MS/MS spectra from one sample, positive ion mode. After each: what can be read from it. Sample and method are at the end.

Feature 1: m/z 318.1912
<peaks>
95.0855/62 <C7H11+>
97.0646/413 <C6H9O+>
99.0439/999 <C5H7O2+>
101.0595/145 <C5H9O2+>
109.0643/39
111.0432/46 <C6H7O2+>
111.0804/51 <C7H11O+>
113.0594/104 <C6H9O2+>
115.0753/296 <C6H11O2+>
123.0805/114 <C8H11O+>
125.0599/48 <C7H9O2+>
127.0749/66 <C7H11O2+>
137.0962/46 <C9H13O+>
141.0914/57 <C8H13O2+>
142.0989/36
145.0493/52 <C6H9O4+>
157.0858/369 <C8H13O3+>
165.0915/50 <C10H13O2+>
167.1063/26
169.0854/41 <C9H13O3+>
203.0922/41 <C9H15O5+>
318.1894/58 <C15H28NO6+ precursor>
</peaks>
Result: Ion C15H28NO6+, likely [M+NH4]+ of C15H24O6; structure open. It comes off at 0.0 min.

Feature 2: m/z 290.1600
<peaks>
99.0441/26
101.0595/69 <C5H9O2+>
109.0647/51 <C7H9O+>
111.0437/54 <C6H7O2+>
113.0599/43 <C6H9O2+>
121.1013/29
123.0803/21
127.0754/244 <C7H11O2+>
139.1120/94 <C9H15O+>
157.1222/19
167.1067/189 <C10H15O2+>
169.0860/999 <C9H13O3+>
181.1220/22
185.1172/183 <C10H17O3+>
209.1178/31
215.0922/20
219.1032/26
227.1280/419 <C12H19O4+>
237.1120/96 <C13H17O4+>
255.1228/101 <C13H19O5+>
273.1334/240 <C13H21O6+>
290.1561/169
</peaks>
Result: Ion C13H24NO6+, likely [M+NH4]+ of C13H20O6; structure open. It comes off at 0.7 min.
Ranked candidates for C13H20O6 [M+NH4]+: 6,8-dioxotridecanedioic acid, O=C(O)CCCCC(=O)CC(=O)CCCCC(=O)O, p=0.05 | CCC1CC(=O)OC(C)CC(=O)OC(C)CC(=O)O1, p=0.03 | CC(C)(CC(=O)CC(=O)CC(C)(C)C(=O)O)C(=O)O (in silico), p=0.03 | not listed, p=0.89

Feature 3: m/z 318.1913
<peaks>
95.0853/54 <C7H11+>
97.0646/429 <C6H9O+>
99.0439/999 <C5H7O2+>
101.0597/133 <C5H9O2+>
109.0648/71 <C7H9O+>
109.1012/52 <C8H13+>
111.0442/39
111.0802/36
113.0599/137 <C6H9O2+>
115.0753/398 <C6H11O2+>
123.0804/81 <C8H11O+>
125.0596/45 <C7H9O2+>
127.0758/44 <C7H11O2+>
131.9880/25
137.0965/42 <C9H13O+>
141.0911/80 <C8H13O2+>
153.0902/38
157.0860/370 <C8H13O3+>
165.0915/43 <C10H13O2+>
169.0864/64 <C9H13O3+>
203.0917/29
301.1648/40
</peaks>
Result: Composition C15H28NO6+; not identified further. It comes off at 0.8 min.

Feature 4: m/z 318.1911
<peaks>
92.8680/26
95.0854/82 <C7H11+>
97.0646/507 <C6H9O+>
99.0439/999 <C5H7O2+>
101.0596/147 <C5H9O2+>
109.0646/74 <C7H9O+>
111.0442/62 <C6H7O2+>
111.0804/46 <C7H11O+>
113.0597/136 <C6H9O2+>
115.0753/375 <C6H11O2+>
121.0999/36
123.0802/92 <C8H11O+>
125.0601/44 <C7H9O2+>
137.0962/57 <C9H13O+>
141.0915/84 <C8H13O2+>
145.0500/34
157.0860/423 <C8H13O3+>
165.0910/33
169.0862/60 <C9H13O3+>
203.0919/44 <C9H15O5+>
301.1618/33
318.1923/40 <C15H28NO6+ precursor>
</peaks>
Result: Composition C15H28NO6+; not identified further. It comes off at 1.5 min.

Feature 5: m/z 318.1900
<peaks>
95.0853/61 <C7H11+>
97.0645/378 <C6H9O+>
99.0439/999 <C5H7O2+>
101.0596/161 <C5H9O2+>
109.0645/45 <C7H9O+>
111.0441/62 <C6H7O2+>
111.0801/35
113.0596/140 <C6H9O2+>
115.0753/353 <C6H11O2+>
123.0803/63 <C8H11O+>
125.0593/51 <C7H9O2+>
127.0749/40
137.0965/45 <C9H13O+>
141.0911/71 <C8H13O2+>
142.0991/33
143.0693/41 <C7H11O3+>
145.0497/41 <C6H9O4+>
157.0860/550 <C8H13O3+>
169.0859/47 <C9H13O3+>
203.0911/42 <C9H15O5+>
301.1635/44 <C15H25O6+>
318.1916/229 <C15H28NO6+ precursor>
</peaks>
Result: Ion C15H28NO6+, likely [M+NH4]+ of C15H24O6; structure open. It comes off at 1.7 min.

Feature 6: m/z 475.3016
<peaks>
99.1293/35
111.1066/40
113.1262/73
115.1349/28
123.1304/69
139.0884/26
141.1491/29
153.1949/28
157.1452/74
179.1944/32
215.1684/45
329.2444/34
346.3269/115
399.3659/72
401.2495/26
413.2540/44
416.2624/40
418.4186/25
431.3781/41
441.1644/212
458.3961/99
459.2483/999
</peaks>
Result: Unknown. It comes off at 1.9 min.

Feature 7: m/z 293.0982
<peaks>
109.0648/17
114.0553/19
121.1012/19
123.0804/92 <C8H11O+>
123.1173/20
132.0656/263 <C5H10NO3+>
137.0958/21
149.0965/16
160.0606/999 <C6H10NO4+ from *CCN(CC(=O)O)CC(=O)O>
165.0911/24
179.0683/17
205.1582/19
233.1167/32
233.1525/17
235.1326/21
247.0930/46 <C9H15N2O6+>
247.1672/15
274.1804/17
275.1264/31
275.1635/42
275.2004/32
293.0983/182 <C10H17N2O8+ precursor>
</peaks>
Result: EDTA, O=C(O)CN(CCN(CC(=O)O)CC(=O)O)CC(=O)O; C10H16N2O8, [M+H]+. No standard was run. Likely class: Carboxylic acids and derivatives. It comes off at 2.2 min.
Ranked candidates for C10H16N2O8 [M+H]+: EDTA, O=C(O)CN(CCN(CC(=O)O)CC(=O)O)CC(=O)O, p=0.91 | not listed, p=0.09

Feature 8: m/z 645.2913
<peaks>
114.0663/383 <C4H8N3O+>
123.0416/157
181.0827/87 <C5H13N2O5+>
264.1675/78
295.1088/232 <C17H15N2O3+>
297.1226/182 <C17H17N2O3+>
301.1546/248 <C17H21N2O3+>
462.2022/999 <C26H28N3O5+>
478.1963/100 <C26H28N3O6+>
492.2102/180
493.2247/158 <C30H29N4O3+>
494.2285/633 <C27H32N3O6+>
537.2421/114
558.1436/103
572.1317/514
581.2391/898 <C33H33N4O6+>
585.1450/115
586.1438/579
615.1533/93
616.1548/362
617.1693/388
630.1455/249
</peaks>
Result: Ion C35H41N4O8+, likely [M+H]+ of C35H40N4O8; structure open. Likely class: Tetrapyrroles and derivatives. It comes off at 2.4 min.
Ranked candidates for C35H40N4O8 [M+H]+: C=CC1=C(C)C(CC2=NC(=C3c4[nH]c(Cc5[nH]c(C=O)c(C)c5CCO)c(C)c4C(=O)C3C(=O)OC)C(CCC(=O)O)C2C)NC1=O, p=0.06 | C=CC1=C(C)C(=C(OC)c2[nH]c(C(OC)c3[nH]c(C=C4NC(=O)C(C)=C4C=C)c(C)c3CCC(=O)O)c(CCC(=O)O)c2C)NC1=O, p=0.04 | not listed, p=0.90

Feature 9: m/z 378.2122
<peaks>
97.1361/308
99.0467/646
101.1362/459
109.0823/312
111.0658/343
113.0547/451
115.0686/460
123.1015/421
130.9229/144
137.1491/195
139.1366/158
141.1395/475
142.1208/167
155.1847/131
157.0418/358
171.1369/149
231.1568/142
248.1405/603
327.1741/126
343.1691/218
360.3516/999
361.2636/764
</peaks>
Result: No confident match or formula. It comes off at 2.5 min.

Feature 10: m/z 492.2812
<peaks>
95.0498/117 <C6H7O+>
95.0855/296 <C7H11+>
97.0647/899 <C6H9O+>
99.0439/999 <C5H7O2+>
101.0596/502 <C5H9O2+>
107.0855/87 <C8H11+>
109.0646/126 <C7H9O+>
111.0802/369 <C7H11O+>
113.0594/652 <C6H9O2+>
115.0752/413 <C6H11O2+>
121.1010/168 <C9H13+>
123.0803/324 <C8H11O+>
125.0597/153 <C7H9O2+>
131.0702/547 <C6H11O3+>
137.0966/148 <C9H13O+>
139.0762/99 <C8H11O2+>
141.0909/225 <C8H13O2+>
160.9742/80
169.0835/109
216.8622/96
216.8768/91
327.2083/87
</peaks>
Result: Composition C23H42NO10+; not identified further. It comes off at 2.9 min.

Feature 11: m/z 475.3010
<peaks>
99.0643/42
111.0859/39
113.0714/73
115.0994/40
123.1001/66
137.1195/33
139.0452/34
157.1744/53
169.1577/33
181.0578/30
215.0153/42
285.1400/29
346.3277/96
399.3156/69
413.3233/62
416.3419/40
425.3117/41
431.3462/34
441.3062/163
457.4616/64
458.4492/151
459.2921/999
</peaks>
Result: No annotation. It comes off at 3.0 min.

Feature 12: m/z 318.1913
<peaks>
95.0849/97 <C7H11+>
97.0646/390 <C6H9O+>
99.0439/999 <C5H7O2+>
101.0595/148 <C5H9O2+>
109.0645/44 <C7H9O+>
111.0436/53 <C6H7O2+>
111.0802/49 <C7H11O+>
113.0596/113 <C6H9O2+>
115.0753/377 <C6H11O2+>
123.0803/95 <C8H11O+>
125.0593/36
137.0963/46 <C9H13O+>
141.0914/77 <C8H13O2+>
142.0986/33
145.0497/56 <C6H9O4+>
153.0908/28
157.0859/399 <C8H13O3+>
165.0919/33
169.0860/70 <C9H13O3+>
171.1002/29
203.0928/32
217.1278/48
</peaks>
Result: Ion C15H28NO6+, likely [M+NH4]+ of C15H24O6; structure open. It comes off at 3.0 min.

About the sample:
Sample origin: Homo sapiens
Mass spectrometer: LTQ Velos ETD
Sample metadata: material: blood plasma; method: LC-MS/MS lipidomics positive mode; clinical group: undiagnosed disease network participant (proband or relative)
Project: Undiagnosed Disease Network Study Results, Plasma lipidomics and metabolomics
